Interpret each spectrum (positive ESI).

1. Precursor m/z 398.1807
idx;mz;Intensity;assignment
1;363.1438;100;C19H23O7+
2;381.1543;57;C19H25O8+
3;317.1387;54;C18H21O5+
4;335.1491;52;C18H23O6+
5;363.1817;43;
6;345.1333;43;C19H21O6+
7;345.1709;34;
8;317.1750;31;
9;303.1233;29;C17H19O5+
10;299.1283;28;C18H19O4+
Which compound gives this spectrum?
C19H28NO8+; most likely C19H24O8 as [M+NH4]+. No structure assigned. Estimated probability 0.99. Elutes at 5.9 min.

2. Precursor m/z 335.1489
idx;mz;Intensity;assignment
1;335.1500;100;C18H23O6+ precursor
2;317.1389;75;C18H21O5+
3;271.1333;57;C17H19O3+
4;289.1443;52;C17H21O4+
5;243.1377;45;C16H19O2+
6;229.1222;44;C15H17O2+
7;317.1759;35;
8;257.1171;34;C16H17O3+
9;173.0960;29;C12H13O+
10;211.1124;28;C15H15O+
Best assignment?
Ion formula C18H23O6+; adduct and structure open. Estimated probability 1.00. Elutes at 5.9 min.

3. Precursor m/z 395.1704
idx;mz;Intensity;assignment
1;135.0805;100;C9H11O+
2;377.1590;93;
3;331.1539;89;C19H23O5+
4;395.1712;84;C20H27O8+ precursor
5;161.0962;78;C11H13O+
6;359.1489;73;C20H23O6+
7;107.0859;73;C8H11+
8;317.1385;61;C18H21O5+
9;271.1331;58;C17H19O3+
10;285.1483;57;C18H21O3+
Best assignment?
C20H27O8+; most likely C20H26O8 as [M+H]+. No structure assigned. Estimated probability 0.94. Elutes at 5.9 min.

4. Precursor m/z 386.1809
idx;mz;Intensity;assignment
1;351.1439;100;C18H23O7+
2;369.1531;59;
3;305.1385;58;C17H21O5+
4;323.1491;49;C17H23O6+
5;333.1331;44;C18H21O6+
6;291.1231;36;C16H19O5+
7;287.1283;32;C17H19O4+
8;333.1702;32;
9;273.1127;31;C16H17O4+
10;351.1810;30;
What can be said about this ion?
C18H28NO8+; most likely C18H24O8 as [M+NH4]+. No structure assigned. Estimated probability 0.98. Elutes at 6.0 min.

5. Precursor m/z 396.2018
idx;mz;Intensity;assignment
1;361.1653;100;C20H25O6+
2;379.1765;72;C20H27O7+
3;343.1545;62;C20H23O5+
4;315.1594;62;C19H23O4+
5;361.1273;57;
6;379.1375;53;
7;333.1332;41;C18H21O6+
8;333.1702;40;C19H25O5+
9;297.1489;29;C19H21O3+
10;269.1540;25;C18H21O2+
Which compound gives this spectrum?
C20H30NO7+; most likely C20H26O7 as [M+NH4]+. No structure assigned. Estimated probability 0.95. Elutes at 6.0 min.

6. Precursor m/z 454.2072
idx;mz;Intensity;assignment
1;419.1715;100;C22H27O8+
2;401.1593;63;C22H25O7+
3;373.1648;62;C21H25O6+
4;437.1857;56;
5;391.1788;48;
6;355.1542;41;C21H23O5+
7;359.1493;35;C20H23O6+
8;313.1437;35;C19H21O4+
9;341.1389;31;C20H21O5+
10;377.1606;28;C20H25O7+
What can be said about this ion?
C22H32NO9+; most likely C22H28O9 as [M+NH4]+. No structure assigned. Likely class: Prenol lipids. Estimated probability 0.95. Elutes at 6.0 min.

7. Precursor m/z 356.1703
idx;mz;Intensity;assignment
1;339.1441;100;C17H23O7+
2;321.1336;96;C17H21O6+
3;293.1387;68;C16H21O5+
4;321.1703;67;
5;261.1121;58;C15H17O4+
6;275.1281;51;C16H19O4+
7;289.1076;41;C16H17O5+
8;307.1175;41;C16H19O6+
9;279.1231;41;C15H19O5+
10;303.1230;40;C17H19O5+
Annotation?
C17H26NO7+; most likely C17H22O7 as [M+NH4]+. No structure assigned. Estimated probability 0.97. Elutes at 6.0 min.

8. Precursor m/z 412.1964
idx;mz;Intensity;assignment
1;377.1598;100;C20H25O7+
2;395.1703;73;C20H27O8+
3;331.1536;63;
4;359.1489;49;C20H23O6+
5;349.1650;40;C19H25O6+
6;313.1439;34;C19H21O4+
7;317.1389;31;C18H21O5+
8;271.1330;24;C17H19O3+
9;335.1494;23;C18H23O6+
10;285.1487;23;C18H21O3+
Identity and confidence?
C20H30NO8+; most likely C20H26O8 as [M+NH4]+. No structure assigned. Estimated probability 0.97. Elutes at 6.0 min.

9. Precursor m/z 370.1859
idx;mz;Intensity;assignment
1;335.1494;100;C18H23O6+
2;353.1599;77;C18H25O7+
3;307.1544;70;C17H23O5+
4;289.1440;58;C17H21O4+
5;317.1388;51;C18H21O5+
6;275.1282;28;C16H19O4+
7;271.1333;27;C17H19O3+
8;229.1225;27;C15H17O2+
9;243.1380;27;C16H19O2+
10;335.1122;24;
Identity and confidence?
C18H28NO7+; most likely C18H24O7 as [M+NH4]+. No structure assigned. Estimated probability 0.96. Elutes at 6.0 min.

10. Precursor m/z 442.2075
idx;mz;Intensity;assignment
1;407.1702;100;C21H27O8+
2;389.1584;62;
3;361.1649;61;C20H25O6+
4;379.1762;47;C20H27O7+
5;343.1541;45;C20H23O5+
6;425.1852;40;
7;347.1495;40;C19H23O6+
8;329.1389;37;C19H21O5+
9;301.1437;35;C18H21O4+
10;371.1472;31;
Best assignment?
C21H32NO9+; most likely C21H28O9 as [M+NH4]+. No structure assigned. Estimated probability 0.98. Elutes at 6.0 min.

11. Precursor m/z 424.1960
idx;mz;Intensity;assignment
1;389.1600;100;C21H25O7+
2;407.1709;78;C21H27O8+
3;343.1541;55;C20H23O5+
4;361.1650;51;C20H25O6+
5;371.1490;47;C21H23O6+
6;315.1595;29;C19H23O4+
7;325.1437;26;C20H21O4+
8;283.1333;26;C18H19O3+
9;329.1388;25;C19H21O5+
10;297.1487;24;C19H21O3+
Annotation?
C21H30NO8+; most likely C21H26O8 as [M+NH4]+. No structure assigned. Estimated probability 0.95. Elutes at 6.0 min.

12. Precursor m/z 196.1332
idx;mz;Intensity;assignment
1;178.1227;100;C11H16NO+
2;196.1332;80;C11H18NO2+ precursor
3;150.0914;12;C9H12NO+
4;150.1275;4;
5;105.0703;4;
6;122.0966;3;
7;107.0858;3;
8;133.0649;3;
What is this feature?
Ion formula C11H18NO2+; adduct and structure open. Estimated probability 1.00. Elutes at 6.0 min.

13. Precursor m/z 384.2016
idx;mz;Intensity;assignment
1;349.1652;100;C19H25O6+
2;331.1543;71;C19H23O5+
3;349.1274;63;
4;303.1592;60;C18H23O4+
5;367.1758;53;C19H27O7+
6;321.1703;48;C18H25O5+
7;367.1378;44;
8;321.1331;40;C17H21O6+
9;285.1488;40;C18H21O3+
10;303.1228;32;C17H19O5+
Best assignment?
C19H30NO7+; most likely C19H26O7 as [M+NH4]+. No structure assigned. Estimated probability 0.99. Elutes at 6.0 min.

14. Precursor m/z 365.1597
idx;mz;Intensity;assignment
1;365.1601;100;C19H25O7+ precursor
2;347.1497;84;C19H23O6+
3;301.1439;75;C18H21O4+
4;319.1547;69;C18H23O5+
5;287.0865;69;
6;329.1385;60;C19H21O5+
7;255.1377;58;C17H19O2+
8;241.1225;51;C16H17O2+
9;287.1282;50;C17H19O4+
10;259.1335;46;C16H19O3+
Best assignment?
Ion formula C19H25O7+; adduct and structure open. Estimated probability 1.00. Elutes at 6.0 min.

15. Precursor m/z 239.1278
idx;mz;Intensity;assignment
1;125.0963;100;C8H13O+
2;85.0290;96;C4H5O2+
3;137.0962;88;C9H13O+
4;179.1066;74;C11H15O2+
5;221.1171;67;C13H17O3+
6;239.1272;58;C13H19O4+ precursor
7;107.0859;57;C8H11+
8;161.0961;49;C11H13O+
9;95.0860;48;C7H11+
10;97.0653;41;C6H9O+
Best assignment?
C13H19O4+; most likely C13H18O4 as [M+H]+. No structure assigned. Estimated probability 0.96. Elutes at 6.0 min.

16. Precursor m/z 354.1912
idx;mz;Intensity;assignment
1;101.0601;100;C5H9O2+
2;319.1542;76;C18H23O5+
3;337.1645;73;C18H25O6+
4;163.1329;60;C8H19O3+
5;88.0399;56;
6;262.1073;39;
7;273.1484;39;C17H21O3+
8;203.1066;36;C13H15O2+
9;291.1589;36;C17H23O4+
10;354.1913;36;C18H28NO6+ precursor
Best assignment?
Ion formula C18H28NO6+; adduct and structure open. Estimated probability 1.00. Elutes at 6.0 min.

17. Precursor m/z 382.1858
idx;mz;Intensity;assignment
1;347.1491;100;C19H23O6+
2;365.1597;89;C19H25O7+
3;301.1435;61;C18H21O4+
4;319.1544;57;C18H23O5+
5;329.1385;48;C19H21O5+
6;347.1862;27;
7;287.1283;27;C17H19O4+
8;305.1384;26;C17H21O5+
9;273.1489;26;C17H21O3+
10;283.1331;25;C18H19O3+
Best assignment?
C19H28NO7+; most likely C19H24O7 as [M+NH4]+. No structure assigned. Estimated probability 0.97. Elutes at 6.0 min.

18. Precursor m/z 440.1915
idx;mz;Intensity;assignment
1;405.1542;100;C21H25O8+
2;423.1593;60;
3;359.1485;59;
4;387.1812;58;
5;377.1592;58;
6;405.1930;57;
7;387.1429;50;
8;359.1866;42;
9;345.1331;37;C19H21O6+
10;341.1755;35;
Best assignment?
C21H30NO9+; most likely C21H26O9 as [M+NH4]+. No structure assigned. Estimated probability 0.96. Elutes at 6.1 min.

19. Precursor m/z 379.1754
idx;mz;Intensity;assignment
1;361.1657;100;C20H25O6+
2;379.1779;97;C20H27O7+ precursor
3;315.1596;91;C19H23O4+
4;333.1706;64;C19H25O5+
5;343.1548;61;C20H23O5+
6;297.1489;55;C19H21O3+
7;255.1380;49;C17H19O2+
8;269.1539;47;C18H21O2+
9;241.1227;44;C16H17O2+
10;319.1549;43;C18H23O5+
Best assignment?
Ion formula C20H27O7+; adduct and structure open. Estimated probability 1.00. Elutes at 6.1 min.

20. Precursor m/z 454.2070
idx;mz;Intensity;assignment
1;419.1703;100;C22H27O8+
2;401.1563;58;
3;437.1833;53;
4;373.1647;47;C21H25O6+
5;391.1772;42;C21H27O7+
6;355.1534;35;
7;359.1488;32;C20H23O6+
8;377.1597;28;C20H25O7+
9;313.1435;28;C19H21O4+
10;327.1594;25;C20H23O4+
Which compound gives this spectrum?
C22H32NO9+; most likely C22H28O9 as [M+NH4]+. No structure assigned. Likely class: Prenol lipids. Estimated probability 0.93. Elutes at 6.1 min.

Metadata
Source given for the study: environmental samples
Mass spectrometer: Q Exactive
Preparation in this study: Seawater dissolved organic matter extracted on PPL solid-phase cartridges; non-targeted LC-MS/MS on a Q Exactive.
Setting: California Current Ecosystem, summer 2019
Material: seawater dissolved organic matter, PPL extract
Extract: PPL solid-phase extraction
Study: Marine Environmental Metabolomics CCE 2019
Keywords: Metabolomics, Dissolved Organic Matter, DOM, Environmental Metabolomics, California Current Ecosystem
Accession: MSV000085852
